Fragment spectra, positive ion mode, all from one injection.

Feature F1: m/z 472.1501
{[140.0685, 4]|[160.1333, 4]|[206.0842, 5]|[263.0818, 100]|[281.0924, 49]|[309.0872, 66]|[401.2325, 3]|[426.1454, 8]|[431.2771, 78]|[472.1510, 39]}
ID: Ion C26H22N3O6+, likely [M+H]+ of C26H21N3O6; structure open. RT 6.7 min.
Possible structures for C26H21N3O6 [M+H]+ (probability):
  O=C(NC(Cc1ccc(O)cc1)C(=O)O)c1cc2c([nH]c3ccccc32)c(-c2ccc(CO)o2)n1 (in silico): 0.19
  not listed: 0.81

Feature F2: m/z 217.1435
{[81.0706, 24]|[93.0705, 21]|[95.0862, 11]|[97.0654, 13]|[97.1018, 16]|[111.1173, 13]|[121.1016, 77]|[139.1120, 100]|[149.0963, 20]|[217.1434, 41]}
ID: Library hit: 10-Methoxy-10-oxodecanoic acid; C11H20O4; [M+H]+; COC(=O)CCCCCCCCC(=O)O. (Hydroxy acids and derivatives). RT 6.7 min.

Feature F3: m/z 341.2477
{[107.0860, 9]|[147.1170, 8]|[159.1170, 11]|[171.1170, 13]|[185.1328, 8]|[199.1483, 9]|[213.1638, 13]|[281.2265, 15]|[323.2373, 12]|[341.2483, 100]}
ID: Composition C23H33O2+; not identified further. May be an in-source fragment. RT 6.7 min.

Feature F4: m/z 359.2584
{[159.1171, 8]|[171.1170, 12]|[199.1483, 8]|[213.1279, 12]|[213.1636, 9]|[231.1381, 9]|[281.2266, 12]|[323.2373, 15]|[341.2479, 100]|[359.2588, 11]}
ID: Composition C23H35O3+; not identified further. Likely class: Steroids and steroid derivatives. May be an in-source fragment. RT 6.7 min.

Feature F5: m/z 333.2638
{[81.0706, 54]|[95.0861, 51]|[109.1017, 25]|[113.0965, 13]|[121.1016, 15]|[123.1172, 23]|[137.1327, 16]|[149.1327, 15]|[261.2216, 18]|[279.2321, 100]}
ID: Ion C18H37O5+, likely [M+H]+ of C18H36O5; structure open. Likely class: Fatty Acyls. RT 6.7 min.
Possible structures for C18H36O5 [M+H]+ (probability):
  CCCCCC(O)C(O)CC(O)CCCCCCCCC(=O)O (in silico): 0.05
  9,10,13-trihydroxystearic acid, CCCCCC(O)CCC(O)C(O)CCCCCCCC(=O)O: 0.04
  9,12,13-trihydroxyoctadecanoic acid, CCCCCC(O)C(O)CCC(O)CCCCCCCC(=O)O (in silico): 0.03
  not listed: 0.88

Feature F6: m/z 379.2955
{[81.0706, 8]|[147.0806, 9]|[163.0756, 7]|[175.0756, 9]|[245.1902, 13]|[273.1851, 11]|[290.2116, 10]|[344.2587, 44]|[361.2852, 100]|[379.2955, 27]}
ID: Composition C22H39N2O3+; not identified further. RT 6.7 min.

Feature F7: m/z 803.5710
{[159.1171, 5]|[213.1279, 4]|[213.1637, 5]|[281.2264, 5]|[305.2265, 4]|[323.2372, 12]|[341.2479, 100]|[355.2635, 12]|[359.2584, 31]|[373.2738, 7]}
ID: No confident match or formula. RT 6.7 min.

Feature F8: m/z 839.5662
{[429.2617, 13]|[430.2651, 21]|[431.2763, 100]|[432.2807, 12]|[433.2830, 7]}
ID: Composition C48H80NaO10+; not identified further. Likely class: Steroids and steroid derivatives. RT 6.7 min.

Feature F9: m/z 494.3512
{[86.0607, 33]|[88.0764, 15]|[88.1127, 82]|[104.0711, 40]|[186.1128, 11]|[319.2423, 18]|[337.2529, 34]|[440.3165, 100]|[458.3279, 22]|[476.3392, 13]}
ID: Ion C28H48NO6+, likely [M+H]+ of C28H47NO6; structure open. Likely class: Steroids and steroid derivatives. RT 6.8 min.

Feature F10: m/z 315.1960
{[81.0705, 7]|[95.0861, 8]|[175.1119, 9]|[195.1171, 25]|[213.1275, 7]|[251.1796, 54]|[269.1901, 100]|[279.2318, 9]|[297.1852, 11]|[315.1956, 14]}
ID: Composition C20H27O3+; not identified further. RT 6.8 min.

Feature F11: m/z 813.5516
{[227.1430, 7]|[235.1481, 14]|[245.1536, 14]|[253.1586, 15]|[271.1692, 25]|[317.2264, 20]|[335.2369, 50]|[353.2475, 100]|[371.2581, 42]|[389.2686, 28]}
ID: Composition C48H77O10+; not identified further. Likely class: Steroids and steroid derivatives. RT 6.8 min.
Possible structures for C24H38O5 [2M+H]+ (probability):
  3-alpha-7-beta-12-keto, CC(CCC(=O)O)C1CCC2C3C(O)CC4CC(O)CCC4(C)C3CC(=O)C12C: 0.30
  not listed: 0.70

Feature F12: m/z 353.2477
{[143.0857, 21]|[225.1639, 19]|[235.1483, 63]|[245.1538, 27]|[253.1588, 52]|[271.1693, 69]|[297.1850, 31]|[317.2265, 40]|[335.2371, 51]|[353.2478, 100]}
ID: Composition C24H33O2+; not identified further. RT 6.8 min.

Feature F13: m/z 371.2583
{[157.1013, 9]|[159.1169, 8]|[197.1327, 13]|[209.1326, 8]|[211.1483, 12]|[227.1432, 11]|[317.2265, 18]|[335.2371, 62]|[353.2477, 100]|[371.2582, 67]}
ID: Composition C24H35O3+; not identified further. RT 6.8 min.

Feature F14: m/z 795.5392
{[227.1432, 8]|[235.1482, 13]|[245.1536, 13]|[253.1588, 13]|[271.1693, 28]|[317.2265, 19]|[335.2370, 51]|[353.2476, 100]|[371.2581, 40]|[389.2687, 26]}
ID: No confident match or formula. RT 6.8 min.

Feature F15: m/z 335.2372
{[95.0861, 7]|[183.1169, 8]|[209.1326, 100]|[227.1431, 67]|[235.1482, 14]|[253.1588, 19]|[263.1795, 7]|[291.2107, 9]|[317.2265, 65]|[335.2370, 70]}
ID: Best ion formula, uncertain: C24H31O+. May be an in-source fragment of F11. RT 6.8 min.

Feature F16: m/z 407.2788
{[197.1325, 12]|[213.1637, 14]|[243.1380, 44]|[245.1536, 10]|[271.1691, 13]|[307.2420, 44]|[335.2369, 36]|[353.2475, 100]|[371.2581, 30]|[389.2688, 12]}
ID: C24H38O5, seen as [M+H]+. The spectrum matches 3-alpha-7-beta-12-keto, CC(CCC(=O)O)C1CCC2C3C(O)CC4CC(O)CCC4(C)C3CC(=O)C12C (MSI level 2). (Lipids and lipid-like molecules / Steroids and steroid derivatives). RT 6.8 min.

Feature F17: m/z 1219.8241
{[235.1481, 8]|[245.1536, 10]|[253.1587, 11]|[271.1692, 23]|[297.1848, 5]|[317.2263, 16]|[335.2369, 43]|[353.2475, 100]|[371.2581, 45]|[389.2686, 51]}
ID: Unassigned. RT 6.8 min.

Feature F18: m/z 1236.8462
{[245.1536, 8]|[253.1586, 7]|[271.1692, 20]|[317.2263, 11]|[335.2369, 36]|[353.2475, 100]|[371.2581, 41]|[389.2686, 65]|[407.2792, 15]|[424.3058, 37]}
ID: No confident match or formula. RT 6.8 min.

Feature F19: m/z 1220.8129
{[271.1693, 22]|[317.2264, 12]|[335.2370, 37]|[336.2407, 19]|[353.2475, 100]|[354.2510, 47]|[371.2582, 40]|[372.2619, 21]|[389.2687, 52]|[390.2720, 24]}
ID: Unassigned. RT 6.8 min.

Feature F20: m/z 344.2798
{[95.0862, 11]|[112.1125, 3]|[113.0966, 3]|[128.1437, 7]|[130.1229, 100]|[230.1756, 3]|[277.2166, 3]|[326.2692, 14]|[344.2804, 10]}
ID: Composition C19H38NO4+; not identified further. RT 6.8 min.

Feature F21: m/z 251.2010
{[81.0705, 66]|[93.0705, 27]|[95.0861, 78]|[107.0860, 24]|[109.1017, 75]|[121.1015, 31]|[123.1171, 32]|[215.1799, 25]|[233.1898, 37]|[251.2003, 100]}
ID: Composition C16H27O2+; not identified further. RT 6.9 min.

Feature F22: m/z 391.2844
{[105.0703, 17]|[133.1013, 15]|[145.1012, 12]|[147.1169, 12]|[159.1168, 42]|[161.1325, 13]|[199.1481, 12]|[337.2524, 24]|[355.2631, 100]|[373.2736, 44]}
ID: Composition C24H39O4+; not identified further. Likely class: Steroids and steroid derivatives. RT 6.9 min.

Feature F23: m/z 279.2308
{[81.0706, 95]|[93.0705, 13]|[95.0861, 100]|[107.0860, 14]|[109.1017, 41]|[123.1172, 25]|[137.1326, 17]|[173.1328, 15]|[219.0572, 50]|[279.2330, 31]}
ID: Composition C18H31O2+; not identified further. RT 6.9 min.

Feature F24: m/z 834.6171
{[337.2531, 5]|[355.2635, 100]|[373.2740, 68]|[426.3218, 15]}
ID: Not annotated. RT 7.0 min.

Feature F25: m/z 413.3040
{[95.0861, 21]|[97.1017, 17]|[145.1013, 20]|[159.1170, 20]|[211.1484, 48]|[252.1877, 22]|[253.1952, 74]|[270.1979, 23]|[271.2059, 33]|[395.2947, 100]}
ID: Composition C27H41O3+; not identified further. Likely class: Steroids and steroid derivatives. RT 7.0 min.

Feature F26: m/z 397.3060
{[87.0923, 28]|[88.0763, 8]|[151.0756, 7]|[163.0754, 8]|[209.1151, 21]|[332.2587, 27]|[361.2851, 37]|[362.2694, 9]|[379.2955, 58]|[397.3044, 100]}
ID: No confident match or formula. RT 7.1 min.

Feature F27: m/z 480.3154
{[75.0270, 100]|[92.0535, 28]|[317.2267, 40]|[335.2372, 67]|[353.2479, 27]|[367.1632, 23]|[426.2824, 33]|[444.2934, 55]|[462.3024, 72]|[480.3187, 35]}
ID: Ion C27H46NO4S+, likely [M+H]+ of C27H45NO4S; structure open. RT 7.1 min.
Possible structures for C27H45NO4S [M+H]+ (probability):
  CSCCNC(=O)CCC(C)C1CCC2C3C(O)CC4CC(O)CCC4(C)C3CC(=O)C12C (in silico): 0.14
  not listed: 0.86

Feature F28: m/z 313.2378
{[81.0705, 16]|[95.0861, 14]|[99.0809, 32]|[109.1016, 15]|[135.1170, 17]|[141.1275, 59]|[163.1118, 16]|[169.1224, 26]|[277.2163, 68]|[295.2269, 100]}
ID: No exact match. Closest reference: FA 18:2;O ([M+H]+ 297.2424), shifted by +15.9949 (+O). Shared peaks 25, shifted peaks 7. Ion C18H33O4+, neutral C18H32O4. The link is tentative. RT 7.1 min.

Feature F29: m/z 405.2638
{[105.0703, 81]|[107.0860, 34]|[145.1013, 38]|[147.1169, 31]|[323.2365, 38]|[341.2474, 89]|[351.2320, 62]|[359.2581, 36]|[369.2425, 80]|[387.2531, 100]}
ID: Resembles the [M+H]+ spectrum of 12-Ketolithocholic acid (CC(CCC(=O)O)C1CCC2C3CCC4CC(O)CCC4(C)C3CC(=O)C12C, m/z 391.2843); the precursor differs by +O -H2. 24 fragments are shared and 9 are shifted. Ion C24H37O5+, neutral C24H36O5. The scaffold is a hypothesis. RT 7.1 min.

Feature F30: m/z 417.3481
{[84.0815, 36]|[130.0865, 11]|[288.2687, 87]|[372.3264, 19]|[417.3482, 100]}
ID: Ion C26H45N2O2+; neutral C26H44N2O2, RDBE 6; structure open. RT 7.2 min.

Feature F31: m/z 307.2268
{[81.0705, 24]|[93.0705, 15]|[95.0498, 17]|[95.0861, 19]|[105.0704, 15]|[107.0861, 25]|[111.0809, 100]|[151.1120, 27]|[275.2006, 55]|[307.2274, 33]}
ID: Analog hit: FA 18:2;O3 | [M+H-2H2O]+ | delta +14.0157 | +CH2. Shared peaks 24, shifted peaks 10. Ion formula C19H31O3+. Suggests one more CH2 (methylated form or homolog). The scaffold is a hypothesis. RT 7.2 min.

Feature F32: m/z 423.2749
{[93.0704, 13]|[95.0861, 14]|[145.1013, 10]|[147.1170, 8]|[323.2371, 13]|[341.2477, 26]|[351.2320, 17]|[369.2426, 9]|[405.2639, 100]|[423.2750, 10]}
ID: Ion C24H39O6+, likely [M+H]+ of C24H38O6; structure open. RT 7.2 min.

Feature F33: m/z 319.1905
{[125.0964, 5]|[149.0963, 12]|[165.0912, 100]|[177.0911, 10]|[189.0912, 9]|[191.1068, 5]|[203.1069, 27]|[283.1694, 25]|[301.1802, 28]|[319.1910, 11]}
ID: Composition C19H27O4+; not identified further. RT 7.2 min.

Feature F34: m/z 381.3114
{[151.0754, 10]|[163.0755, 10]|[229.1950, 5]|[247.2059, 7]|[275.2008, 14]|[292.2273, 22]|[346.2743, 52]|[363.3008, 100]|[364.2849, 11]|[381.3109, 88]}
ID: Composition C22H41N2O3+; not identified further. RT 7.2 min.

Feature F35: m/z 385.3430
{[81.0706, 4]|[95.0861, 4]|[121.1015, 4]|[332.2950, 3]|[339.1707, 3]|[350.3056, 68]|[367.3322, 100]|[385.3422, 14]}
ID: Ion C22H45N2O3+, likely [M+H]+ of C22H44N2O3; structure open. RT 7.3 min.

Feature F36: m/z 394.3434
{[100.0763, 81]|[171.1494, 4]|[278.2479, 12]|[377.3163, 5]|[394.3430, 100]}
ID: Ion C23H44N3O2+, likely [M+H]+ of C23H43N3O2; structure open. RT 7.3 min.
Possible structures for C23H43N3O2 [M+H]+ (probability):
  CCCCCC=CCC=CCCCC(=O)NCCCCNCCCNC(C)=O (in silico): 0.15
  not listed: 0.85

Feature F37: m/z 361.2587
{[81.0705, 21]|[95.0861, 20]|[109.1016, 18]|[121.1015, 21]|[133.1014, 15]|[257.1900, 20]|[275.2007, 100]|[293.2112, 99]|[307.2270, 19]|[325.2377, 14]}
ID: Ion C19H37O6+, likely [M+H]+ of C19H36O6; structure open. Likely class: Fatty Acyls. RT 7.3 min.

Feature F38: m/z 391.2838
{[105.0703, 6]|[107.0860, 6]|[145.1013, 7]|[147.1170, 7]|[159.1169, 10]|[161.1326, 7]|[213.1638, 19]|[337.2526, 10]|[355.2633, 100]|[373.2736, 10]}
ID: C24H40O5, seen as [M+H-H2O]+. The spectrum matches cholic acid, CC(CCC(=O)O)C1CCC2C3C(O)CC4CC(O)CCC4(C)C3CC(O)C12C (MSI level 2). Ambiguous: CC(CCC(=O)O)C1CCC2(O)C3C(O)CC4CC(O)CCC4(C)C3CCC12C fits too. Compound class: Steroids and steroid derivatives. RT 7.3 min.

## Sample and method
Sample origin: Mus musculus
Instrument: Q Exactive
Study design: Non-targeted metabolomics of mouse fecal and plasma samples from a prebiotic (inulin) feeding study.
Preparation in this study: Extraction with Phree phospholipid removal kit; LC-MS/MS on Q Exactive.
Treatment: inulin prebiotic
Extract: Phree phospholipid removal kit
Material: feces
Data set: Plasma and Fecal Samples
Repository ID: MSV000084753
